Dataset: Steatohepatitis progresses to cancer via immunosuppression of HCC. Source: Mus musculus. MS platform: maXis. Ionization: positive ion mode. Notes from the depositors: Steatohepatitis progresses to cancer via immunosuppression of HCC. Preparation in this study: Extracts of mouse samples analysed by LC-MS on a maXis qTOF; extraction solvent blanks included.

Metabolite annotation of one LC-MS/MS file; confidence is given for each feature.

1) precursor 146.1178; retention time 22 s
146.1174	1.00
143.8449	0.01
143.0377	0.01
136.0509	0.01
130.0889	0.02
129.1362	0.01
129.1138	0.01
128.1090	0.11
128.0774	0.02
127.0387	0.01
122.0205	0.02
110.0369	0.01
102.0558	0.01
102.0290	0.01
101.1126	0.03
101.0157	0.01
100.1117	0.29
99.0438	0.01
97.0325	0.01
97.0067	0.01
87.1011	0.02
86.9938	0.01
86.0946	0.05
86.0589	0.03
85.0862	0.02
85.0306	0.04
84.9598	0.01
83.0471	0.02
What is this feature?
The ion is C7H16NO2+. Confidence 0.98.
Assigned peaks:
- 146.1174 precursor
- 102.0558 C4H8NO2+ (loss of C3H8)
- 100.1117 C6H14N+ (loss of CH2O2)

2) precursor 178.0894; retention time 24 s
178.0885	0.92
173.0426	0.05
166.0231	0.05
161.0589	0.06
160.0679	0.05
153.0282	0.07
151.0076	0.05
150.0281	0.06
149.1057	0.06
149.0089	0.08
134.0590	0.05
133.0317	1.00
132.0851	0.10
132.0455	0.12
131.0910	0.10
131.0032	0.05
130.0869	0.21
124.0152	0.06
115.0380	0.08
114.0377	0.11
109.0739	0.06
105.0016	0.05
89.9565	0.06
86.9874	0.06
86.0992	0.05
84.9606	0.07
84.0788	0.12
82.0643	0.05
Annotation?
C7H16NO2S+; most likely C7H15NO2S as [M+H]+. No structure assigned. Confidence 0.99.
Possible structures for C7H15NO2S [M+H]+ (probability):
- 2-(ethylamino)-4-methylsulfanylbutanoic acid, CCNC(CCSC)C(=O)O, p=0.21
- none of these, p=0.79
Assigned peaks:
- 178.0885 precursor
- 133.0317 C5H9O2S+ (loss of C2H7N)
- 130.0869 C6H12NO2+ (loss of CH4S)
- 114.0377 C5H8NS+ (loss of C2H8O2)
- 82.0643 C5H8N+ (loss of C2H8O2S)

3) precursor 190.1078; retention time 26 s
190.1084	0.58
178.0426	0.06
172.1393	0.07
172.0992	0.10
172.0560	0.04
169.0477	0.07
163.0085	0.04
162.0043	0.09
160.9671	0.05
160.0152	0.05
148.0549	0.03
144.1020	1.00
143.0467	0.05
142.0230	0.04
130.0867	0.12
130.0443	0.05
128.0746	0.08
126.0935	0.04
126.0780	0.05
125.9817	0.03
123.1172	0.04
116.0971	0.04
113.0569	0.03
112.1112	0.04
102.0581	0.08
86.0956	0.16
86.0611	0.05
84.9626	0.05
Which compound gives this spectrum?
The ion is C8H16NO4+. Likely class: Carboxylic acids and derivatives. Confidence 1.00.
Assigned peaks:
- 190.1084 precursor
- 144.1020 C7H14NO2+ (loss of CH2O2)
- 130.0867 C6H12NO2+ (loss of C2H4O2)
- 112.1112 C7H14N+ (loss of CH2O4)
- 86.0956 C5H12N+ (loss of C3H4O4)

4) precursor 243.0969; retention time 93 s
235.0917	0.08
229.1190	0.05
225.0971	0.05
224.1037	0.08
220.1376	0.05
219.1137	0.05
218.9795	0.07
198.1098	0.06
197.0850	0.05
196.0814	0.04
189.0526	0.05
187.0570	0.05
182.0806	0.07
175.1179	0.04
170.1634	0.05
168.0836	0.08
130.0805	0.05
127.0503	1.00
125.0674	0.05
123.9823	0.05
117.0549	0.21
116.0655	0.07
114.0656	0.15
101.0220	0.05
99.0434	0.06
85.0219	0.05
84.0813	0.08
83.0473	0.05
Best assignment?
The ion is C10H15N2O5+. Confidence 0.98.
Possible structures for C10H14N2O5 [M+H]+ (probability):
- Thymidine, Cc1cn(C2CC(O)C(CO)O2)c(=O)[nH]c1=O, p=0.34
- Cc1cn(C2OCC(O)C2CO)c(=O)nc1O, p=0.04
- none of these, p=0.62
Assigned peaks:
- 182.0806 C9H12NO3+ (loss of CH3NO2)
- 127.0503 C5H7N2O2+ (loss of C5H8O3)
- 117.0549 C5H9O3+ (loss of C5H6N2O2)
- 99.0434 C5H7O2+ (loss of C5H8N2O3)
- 84.0813 C5H10N+ (loss of C5H5NO5)

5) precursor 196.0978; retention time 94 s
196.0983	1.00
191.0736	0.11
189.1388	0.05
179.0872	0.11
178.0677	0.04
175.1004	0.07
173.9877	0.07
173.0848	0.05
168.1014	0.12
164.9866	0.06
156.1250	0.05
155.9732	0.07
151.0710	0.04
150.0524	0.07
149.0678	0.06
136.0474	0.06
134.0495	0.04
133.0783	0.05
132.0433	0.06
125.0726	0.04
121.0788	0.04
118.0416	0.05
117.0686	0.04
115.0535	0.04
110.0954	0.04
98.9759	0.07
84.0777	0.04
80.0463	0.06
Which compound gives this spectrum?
No annotation.

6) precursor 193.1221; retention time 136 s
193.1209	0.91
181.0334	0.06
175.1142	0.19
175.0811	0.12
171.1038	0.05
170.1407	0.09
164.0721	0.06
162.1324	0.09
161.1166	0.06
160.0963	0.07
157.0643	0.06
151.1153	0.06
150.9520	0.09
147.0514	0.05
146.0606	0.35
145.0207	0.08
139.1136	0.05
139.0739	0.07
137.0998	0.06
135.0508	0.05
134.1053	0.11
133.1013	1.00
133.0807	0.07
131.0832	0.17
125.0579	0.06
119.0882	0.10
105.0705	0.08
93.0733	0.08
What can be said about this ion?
The ion is C12H17O2+. Confidence 0.99.
Possible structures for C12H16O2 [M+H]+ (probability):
- CC(=O)OC1CC2CC1C1CC=CC21, p=0.19
- C=C(C)C1C(=C)CC=CC1OC(C)=O, p=0.04
- none of these, p=0.77
Assigned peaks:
- 193.1209 precursor
- 133.1013 C10H13+ (loss of C2H4O2)
- 105.0705 C8H9+ (loss of C4H8O2)

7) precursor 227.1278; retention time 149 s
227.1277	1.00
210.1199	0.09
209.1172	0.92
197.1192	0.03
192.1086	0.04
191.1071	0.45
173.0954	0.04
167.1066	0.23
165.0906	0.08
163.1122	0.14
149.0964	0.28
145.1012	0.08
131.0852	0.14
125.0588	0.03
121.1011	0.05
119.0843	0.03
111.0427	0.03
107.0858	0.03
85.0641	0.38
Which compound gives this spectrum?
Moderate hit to 12-hydroxyjasmonic acid, O=C(O)CC1CCC(=O)C1CC=CCCO; C12H18O4 as [M+H]+. The formula is firmer than the structure.
Assigned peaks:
- 227.1277 precursor
- 209.1172 C12H17O3+ (loss of H2O)
- 191.1071 C12H15O2+ (loss of 2 H2O)
- 173.0954 C12H13O+ (loss of 3 H2O)
- 167.1066 C10H15O2+ (loss of C2H4O2)
- 165.0906 C10H13O2+ (loss of C2H6O2)
- 163.1122 C11H15O+ (loss of CH2O2 + H2O)
- 149.0964 C10H13O+ (loss of C2H6O3)
- 145.1012 C11H13+ (loss of CH6O4)
- 131.0852 C10H11+ (loss of C2H8O4)
- 125.0588 C7H9O2+ (loss of C5H10O2)
- 85.0641 C5H9O+ (loss of C7H10O3)

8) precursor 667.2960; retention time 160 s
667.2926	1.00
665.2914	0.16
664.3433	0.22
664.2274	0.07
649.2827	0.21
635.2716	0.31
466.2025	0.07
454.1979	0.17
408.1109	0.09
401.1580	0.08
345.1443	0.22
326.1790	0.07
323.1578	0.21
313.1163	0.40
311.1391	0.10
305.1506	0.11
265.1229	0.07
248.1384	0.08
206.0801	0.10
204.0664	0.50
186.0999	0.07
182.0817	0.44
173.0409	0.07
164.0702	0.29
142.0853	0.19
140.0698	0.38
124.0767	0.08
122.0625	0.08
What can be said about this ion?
Level 4: C33H37F3N8O4 | [M+H]+.
Assigned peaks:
- 667.2926 precursor
- 649.2827 C33H36F3N8O3+ (loss of H2O)
- 635.2716 C32H34F3N8O3+ (loss of CH4O)
- 408.1109 C20H15FN5O4+
- 248.1384 C13H18N3O2+
- 204.0664 C8H11FNO4+
- 164.0702 C9H10NO2+
- 142.0853 C7H12NO2+
- 140.0698 C7H10NO2+
- 124.0767 C4H11FNO2+

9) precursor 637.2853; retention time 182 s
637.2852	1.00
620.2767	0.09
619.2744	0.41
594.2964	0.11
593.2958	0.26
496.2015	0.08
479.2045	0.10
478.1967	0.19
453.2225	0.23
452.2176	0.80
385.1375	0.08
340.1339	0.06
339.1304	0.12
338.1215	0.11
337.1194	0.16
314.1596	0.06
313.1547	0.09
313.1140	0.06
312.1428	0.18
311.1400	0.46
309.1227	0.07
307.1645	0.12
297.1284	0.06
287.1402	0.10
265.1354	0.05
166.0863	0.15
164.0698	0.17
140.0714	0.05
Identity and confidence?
C33H41N4O9+; most likely C33H40N4O9 as [M+H]+. No structure assigned. Confidence 0.92.
Possible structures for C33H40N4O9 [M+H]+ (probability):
- CC1=C(CCC(=O)O)C(=Cc2[nH]c(CC3NC(=O)C(C(O)CO)=C3C)c(C)c2CCC(=O)O)N=C1C=C1NC(=O)C(C)=C1CCO (in silico), p=0.06
- Cc1c(C=O)[nH]c(Cc2[nH]c3c(c2C)C(=O)C(C(=O)O)C3c2[nH]c(CC3NC(=O)C(CO)C3C)c(C)c2CCC(=O)O)c1CCO (in silico), p=0.04
- none of these, p=0.90
Assigned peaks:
- 637.2852 precursor
- 619.2744 C33H39N4O8+ (loss of H2O)
- 593.2958 C32H41N4O7+ (loss of CO2)
- 478.1967 C26H28N3O6+ (loss of C7H13NO3)
- 452.2176 C25H30N3O5+ (loss of C8H11NO4)
- 385.1375 C20H21N2O6+
- 339.1304 C14H19N4O6+
- 337.1194 C19H17N2O4+
- 314.1596 C15H24NO6+
- 313.1547 C18H21N2O3+
- 313.1140 C12H17N4O6+
- 311.1400 C18H19N2O3+
- 309.1227 C18H17N2O3+
- 307.1645 C16H23N2O4+
- 287.1402 C19H17N3+•
- 166.0863 C9H12NO2+
- 164.0698 C9H10NO2+
- 140.0714 C7H10NO2+

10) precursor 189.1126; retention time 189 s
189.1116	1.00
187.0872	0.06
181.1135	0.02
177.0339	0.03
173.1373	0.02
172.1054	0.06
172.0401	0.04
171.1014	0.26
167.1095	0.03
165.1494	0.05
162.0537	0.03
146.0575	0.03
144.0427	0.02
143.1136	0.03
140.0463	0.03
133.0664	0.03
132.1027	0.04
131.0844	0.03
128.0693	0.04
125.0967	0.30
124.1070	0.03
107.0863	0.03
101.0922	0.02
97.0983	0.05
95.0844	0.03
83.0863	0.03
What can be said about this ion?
C9H17O4+; most likely C9H16O4 as [M+H]+. No structure assigned. Confidence 0.92.
Possible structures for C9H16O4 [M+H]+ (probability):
- Azelaic acid, O=C(O)CCCCCCCC(=O)O, p=0.12
- none of these, p=0.88
Assigned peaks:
- 189.1116 precursor
- 171.1014 C9H15O3+ (loss of H2O)
- 125.0967 C8H13O+ (loss of CH2O2 + H2O)
- 107.0863 C8H11+ (loss of CH6O4)
- 83.0863 C6H11+ (loss of C3H6O4)

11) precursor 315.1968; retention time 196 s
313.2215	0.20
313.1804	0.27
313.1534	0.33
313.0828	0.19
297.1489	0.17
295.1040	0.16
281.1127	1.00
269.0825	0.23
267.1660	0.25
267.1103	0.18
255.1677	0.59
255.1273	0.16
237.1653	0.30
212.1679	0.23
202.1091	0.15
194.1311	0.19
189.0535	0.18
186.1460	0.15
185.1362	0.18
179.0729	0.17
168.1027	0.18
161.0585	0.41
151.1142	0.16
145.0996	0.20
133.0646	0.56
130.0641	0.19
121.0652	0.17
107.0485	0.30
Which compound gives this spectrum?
No annotation.

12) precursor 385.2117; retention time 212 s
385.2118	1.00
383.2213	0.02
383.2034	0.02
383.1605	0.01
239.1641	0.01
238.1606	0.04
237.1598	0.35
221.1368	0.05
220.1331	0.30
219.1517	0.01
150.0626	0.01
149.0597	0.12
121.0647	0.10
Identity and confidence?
The ion is C22H29N2O4+. Confidence 0.99.
Assigned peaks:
- 385.2118 precursor
- 237.1598 C13H21N2O2+ (loss of C9H8O2)
- 220.1331 C13H18NO2+ (loss of C9H11NO2)
- 149.0597 C9H9O2+
- 121.0647 C8H9O+

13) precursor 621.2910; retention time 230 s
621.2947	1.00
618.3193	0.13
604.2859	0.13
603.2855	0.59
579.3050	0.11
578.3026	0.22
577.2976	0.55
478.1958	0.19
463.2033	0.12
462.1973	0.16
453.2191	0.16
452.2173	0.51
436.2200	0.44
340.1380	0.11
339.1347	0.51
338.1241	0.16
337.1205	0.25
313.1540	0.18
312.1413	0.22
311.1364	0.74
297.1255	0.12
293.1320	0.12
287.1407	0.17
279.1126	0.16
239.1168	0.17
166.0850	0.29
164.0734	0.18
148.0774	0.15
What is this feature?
C33H41N4O8+; most likely C33H40N4O8 as [M+H]+. No structure assigned. Confidence 0.97.
Assigned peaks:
- 621.2947 precursor
- 478.1958 C26H28N3O6+ (loss of C7H13NO2)
- 463.2033 C30H27N2O3+ (loss of C3H14N2O5)
- 462.1973 C23H30N2O8+•
- 452.2173 C25H30N3O5+ (loss of C8H11NO3)
- 436.2200 C22H32N2O7+•
- 339.1347 C19H19N2O4+
- 338.1241 C16H20NO7+
- 313.1540 C18H21N2O3+
- 311.1364 C15H21NO6+•
- 297.1255 C20H15N3+•
- 293.1320 C23H17+
- 287.1407 C19H17N3+•
- 279.1126 C17H15N2O2+
- 239.1168 C15H15N2O+
- 166.0850 C7H10N4O+•

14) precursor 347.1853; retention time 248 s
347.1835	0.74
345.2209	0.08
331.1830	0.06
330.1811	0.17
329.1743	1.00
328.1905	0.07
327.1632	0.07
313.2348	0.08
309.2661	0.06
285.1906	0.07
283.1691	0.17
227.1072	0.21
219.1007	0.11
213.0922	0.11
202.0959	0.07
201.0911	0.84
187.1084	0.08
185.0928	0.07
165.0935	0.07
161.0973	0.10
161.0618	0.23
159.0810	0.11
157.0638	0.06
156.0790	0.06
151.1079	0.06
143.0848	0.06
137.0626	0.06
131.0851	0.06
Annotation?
C20H27O5+; most likely C20H26O5 as [M+H]+. No structure assigned. Confidence 0.94.
Possible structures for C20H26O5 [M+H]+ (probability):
- CC(O)(CO)c1ccc2c(c1)C(=O)CC1C(C)(C(=O)O)CCCC21C, p=0.44
- none of these, p=0.56
Assigned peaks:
- 347.1835 precursor
- 330.1811 C20H26O4+•
- 329.1743 C20H25O4+ (loss of H2O)
- 283.1691 C19H23O2+ (loss of CH2O2 + H2O)
- 227.1072 C15H15O2+ (loss of C5H12O3)
- 219.1007 C13H15O3+ (loss of C7H12O2)
- 201.0911 C13H13O2+ (loss of C7H14O3)
- 159.0810 C11H11O+ (loss of C9H16O4)
- 157.0638 C11H9O+ (loss of C9H18O4)
- 143.0848 C11H11+
- 131.0851 C10H11+

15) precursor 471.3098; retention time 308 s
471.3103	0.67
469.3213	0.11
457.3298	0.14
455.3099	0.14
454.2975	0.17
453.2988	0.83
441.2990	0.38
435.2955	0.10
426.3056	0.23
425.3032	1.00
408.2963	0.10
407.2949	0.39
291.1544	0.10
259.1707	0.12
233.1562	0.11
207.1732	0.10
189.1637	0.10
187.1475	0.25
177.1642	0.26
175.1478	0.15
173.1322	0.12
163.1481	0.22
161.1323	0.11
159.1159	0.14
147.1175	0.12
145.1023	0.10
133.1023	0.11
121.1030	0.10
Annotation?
The ion is C29H43O5+. Confidence 1.00.
Assigned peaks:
- 471.3103 precursor
- 453.2988 C29H41O4+ (loss of H2O)
- 441.2990 C28H41O4+ (loss of CH2O)
- 425.3032 C28H41O3+ (loss of CH2O2)
- 407.2949 C28H39O2+ (loss of CH2O2 + H2O)
- 207.1732 C14H23O+
- 189.1637 C14H21+
- 187.1475 C14H19+
- 177.1642 C13H21+
- 175.1478 C13H19+
- 173.1322 C13H17+
- 163.1481 C12H19+
- 161.1323 C12H17+
- 159.1159 C12H15+
- 147.1175 C11H15+

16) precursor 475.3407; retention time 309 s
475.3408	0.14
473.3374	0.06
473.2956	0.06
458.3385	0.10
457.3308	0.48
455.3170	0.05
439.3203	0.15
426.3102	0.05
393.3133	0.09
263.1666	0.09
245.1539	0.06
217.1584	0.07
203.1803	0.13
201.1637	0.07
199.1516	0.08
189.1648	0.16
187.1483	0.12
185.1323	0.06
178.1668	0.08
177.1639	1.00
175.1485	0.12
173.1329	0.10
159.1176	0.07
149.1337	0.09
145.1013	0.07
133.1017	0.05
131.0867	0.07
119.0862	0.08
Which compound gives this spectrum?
C29H47O5+; most likely C29H46O5 as [M+H]+. No structure assigned. Confidence 0.92.
Assigned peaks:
- 457.3308 C29H45O4+ (loss of H2O)
- 439.3203 C29H43O3+ (loss of 2 H2O)
- 393.3133 C28H41O+ (loss of CH6O4)
- 245.1539 C16H21O2+
- 217.1584 C15H21O+
- 201.1637 C15H21+
- 187.1483 C14H19+
- 185.1323 C14H17+
- 177.1639 C13H21+
- 175.1485 C13H19+
- 173.1329 C13H17+
- 159.1176 C12H15+
- 145.1013 C11H13+
- 133.1017 C10H13+
- 119.0862 C9H11+

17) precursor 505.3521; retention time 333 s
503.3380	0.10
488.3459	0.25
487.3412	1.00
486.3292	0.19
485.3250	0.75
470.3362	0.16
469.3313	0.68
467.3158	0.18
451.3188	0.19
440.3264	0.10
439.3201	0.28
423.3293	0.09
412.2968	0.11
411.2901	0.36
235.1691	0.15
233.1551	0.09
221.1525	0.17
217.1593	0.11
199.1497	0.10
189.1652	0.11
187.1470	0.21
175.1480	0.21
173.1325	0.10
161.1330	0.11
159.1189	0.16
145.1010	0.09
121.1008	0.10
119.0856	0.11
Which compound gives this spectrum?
The ion is C30H49O6+. Confidence 1.00.
Assigned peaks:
- 487.3412 C30H47O5+ (loss of H2O)
- 469.3313 C30H45O4+ (loss of 2 H2O)
- 451.3188 C30H43O3+ (loss of 3 H2O)
- 439.3201 C29H43O3+ (loss of CH6O3)
- 412.2968 C27H40O3+•
- 411.2901 C27H39O3+ (loss of C3H10O3)
- 235.1691 C15H23O2+
- 221.1525 C14H21O2+
- 217.1593 C15H21O+
- 187.1470 C14H19+
- 175.1480 C13H19+
- 173.1325 C13H17+
- 161.1330 C12H17+
- 145.1010 C11H13+
- 121.1008 C9H13+
- 119.0856 C9H11+

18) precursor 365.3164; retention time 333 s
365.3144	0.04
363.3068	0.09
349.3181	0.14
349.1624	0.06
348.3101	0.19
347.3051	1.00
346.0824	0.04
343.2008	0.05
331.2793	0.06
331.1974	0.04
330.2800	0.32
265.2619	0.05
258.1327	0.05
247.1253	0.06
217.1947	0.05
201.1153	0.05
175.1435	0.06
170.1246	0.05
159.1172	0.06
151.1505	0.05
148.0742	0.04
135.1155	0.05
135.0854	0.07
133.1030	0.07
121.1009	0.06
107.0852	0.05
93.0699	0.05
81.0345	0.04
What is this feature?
The ion is C22H41N2O2+. Confidence 0.97.
Assigned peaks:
- 365.3144 precursor
- 347.3051 C22H39N2O+ (loss of H2O)
- 330.2800 C22H36NO+ (loss of H2O + NH3)
- 217.1947 C16H25+ (loss of C6H16N2O2)
- 175.1435 C8H19N2O2+ (loss of C14H22)
- 159.1172 C12H15+
- 121.1009 C9H13+
- 107.0852 C8H11+
- 93.0699 C7H9+

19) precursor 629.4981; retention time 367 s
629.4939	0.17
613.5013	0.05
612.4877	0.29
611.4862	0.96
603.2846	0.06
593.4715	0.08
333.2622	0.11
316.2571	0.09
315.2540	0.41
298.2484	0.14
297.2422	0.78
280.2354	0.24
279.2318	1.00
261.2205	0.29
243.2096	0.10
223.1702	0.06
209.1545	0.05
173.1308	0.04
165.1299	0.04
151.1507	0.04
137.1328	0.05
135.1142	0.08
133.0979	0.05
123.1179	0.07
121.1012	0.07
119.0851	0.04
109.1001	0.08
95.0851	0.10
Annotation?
The ion is C36H69O8+. Confidence 0.93.
Assigned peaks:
- 629.4939 precursor
- 611.4862 C36H67O7+ (loss of H2O)
- 333.2622 C18H37O5+
- 315.2540 C18H35O4+
- 297.2422 C18H33O3+
- 279.2318 C18H31O2+
- 261.2205 C18H29O+
- 243.2096 C18H27+
- 137.1328 C10H17+
- 121.1012 C9H13+
- 109.1001 C8H13+
- 95.0851 C7H11+

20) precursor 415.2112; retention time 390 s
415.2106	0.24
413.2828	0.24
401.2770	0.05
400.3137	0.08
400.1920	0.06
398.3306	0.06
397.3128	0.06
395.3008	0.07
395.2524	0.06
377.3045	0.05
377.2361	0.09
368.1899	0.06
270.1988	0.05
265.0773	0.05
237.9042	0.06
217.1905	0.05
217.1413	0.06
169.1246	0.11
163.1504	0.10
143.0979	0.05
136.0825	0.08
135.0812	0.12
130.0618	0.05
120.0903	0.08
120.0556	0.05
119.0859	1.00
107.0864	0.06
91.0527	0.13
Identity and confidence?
The ion is C24H31O6+. Confidence 0.97.
Assigned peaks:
- 415.2106 precursor
- 135.0812 C9H11O+
- 119.0859 C9H11+
- 107.0864 C8H11+
